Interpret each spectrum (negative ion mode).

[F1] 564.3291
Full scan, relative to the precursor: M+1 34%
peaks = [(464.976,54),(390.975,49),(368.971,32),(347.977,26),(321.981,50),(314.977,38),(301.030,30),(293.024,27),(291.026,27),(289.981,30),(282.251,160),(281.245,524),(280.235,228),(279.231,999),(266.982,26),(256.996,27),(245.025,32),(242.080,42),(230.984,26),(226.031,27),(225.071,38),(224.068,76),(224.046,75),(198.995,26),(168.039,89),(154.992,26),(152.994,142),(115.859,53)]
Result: C27H51NO9P-; most likely C25H48NO7P as [M+CH3COO]-. No structure assigned. Likely class: Glycerophospholipids. This ion alone may not settle the call. Observed at 8.9 min. Collision energy 43.
Annotated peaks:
- 281.245 = C18H33O2-
- 279.231 = C18H31O2-
- 242.080 = C14H12NO3-
- 224.068 = C7H15NO5P-
- 224.046 = C10H11NO3P-
- 152.994 = C3H6O5P-

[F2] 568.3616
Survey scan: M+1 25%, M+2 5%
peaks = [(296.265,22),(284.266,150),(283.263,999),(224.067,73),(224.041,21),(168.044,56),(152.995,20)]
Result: Lipid LPC 18:0 (C26H54NO7P, [M+HCOO]-); chains and positions are not fixed. Observed at 9.6 min. Collision energy 43.
Annotated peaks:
- 283.263 = C18H35O2-
- 224.067 = C7H15NO5P-
- 168.044 = C11H6NO-

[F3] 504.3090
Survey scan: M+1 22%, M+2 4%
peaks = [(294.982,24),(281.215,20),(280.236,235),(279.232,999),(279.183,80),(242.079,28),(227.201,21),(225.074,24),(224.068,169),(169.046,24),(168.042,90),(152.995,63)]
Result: C25H47NO7P-; most likely C25H48NO7P as [M-H]-. No structure assigned. Likely class: Glycerophospholipids. Observed at 8.6 min. Collision energy 38.
Structure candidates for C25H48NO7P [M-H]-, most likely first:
- CCCCCC=CCC=CCCCCCCCC(=O)OCC(O)COP(=O)(O)OCCN(C)C (in silico) 0.13
- CCCCCC=CCC=CCCCCCCCC(=O)OC(CO)COP(=O)(O)OCCN(C)C 0.13
- other 0.74
Annotated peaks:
- 279.232 = C18H31O2-
- 224.068 = C7H15NO5P-
- 168.042 = C4H11NO4P-
- 152.995 = C3H6O5P-

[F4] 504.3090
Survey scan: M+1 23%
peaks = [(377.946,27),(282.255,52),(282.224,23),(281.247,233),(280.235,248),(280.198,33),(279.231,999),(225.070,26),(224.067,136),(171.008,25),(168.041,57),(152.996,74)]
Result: C25H47NO7P-; most likely C25H48NO7P as [M-H]-. No structure assigned. Likely class: Glycerophospholipids. Observed at 8.9 min. Collision energy 38.
Structure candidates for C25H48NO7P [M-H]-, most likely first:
- CCCCCC=CCC=CCCCCCCCC(=O)OCC(O)COP(=O)(O)OCCN(C)C (in silico) 0.13
- CCCCCC=CCC=CCCCCCCCC(=O)OC(CO)COP(=O)(O)OCCN(C)C 0.13
- other 0.74
Annotated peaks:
- 281.247 = C18H33O2-
- 279.231 = C18H31O2-
- 224.067 = C7H15NO5P-
- 168.041 = C4H11NO4P-

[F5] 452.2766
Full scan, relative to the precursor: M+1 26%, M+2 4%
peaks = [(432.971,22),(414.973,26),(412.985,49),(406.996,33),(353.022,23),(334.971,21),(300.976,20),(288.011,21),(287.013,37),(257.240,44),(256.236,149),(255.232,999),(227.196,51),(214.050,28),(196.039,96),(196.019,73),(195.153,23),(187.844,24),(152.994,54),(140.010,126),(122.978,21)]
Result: LPE 16:0, C21H44NO7P, [M-H]-; lysophosphatidylethanolamine by its class-specific fragments. Branching and the place of the chain on the backbone are not determined. Observed at 8.8 min. Collision energy 34.
Annotated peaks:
- 255.232 = C16H31O2-
- 152.994 = C3H6O5P-
- 140.010 = C6H4O4-•

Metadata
Sample origin: Homo sapiens
MS platform: Agilent 6550 QTOF
Material: follicular fluid
Clinical group: unexplained infertility
Method: RPLC negative mode
Sample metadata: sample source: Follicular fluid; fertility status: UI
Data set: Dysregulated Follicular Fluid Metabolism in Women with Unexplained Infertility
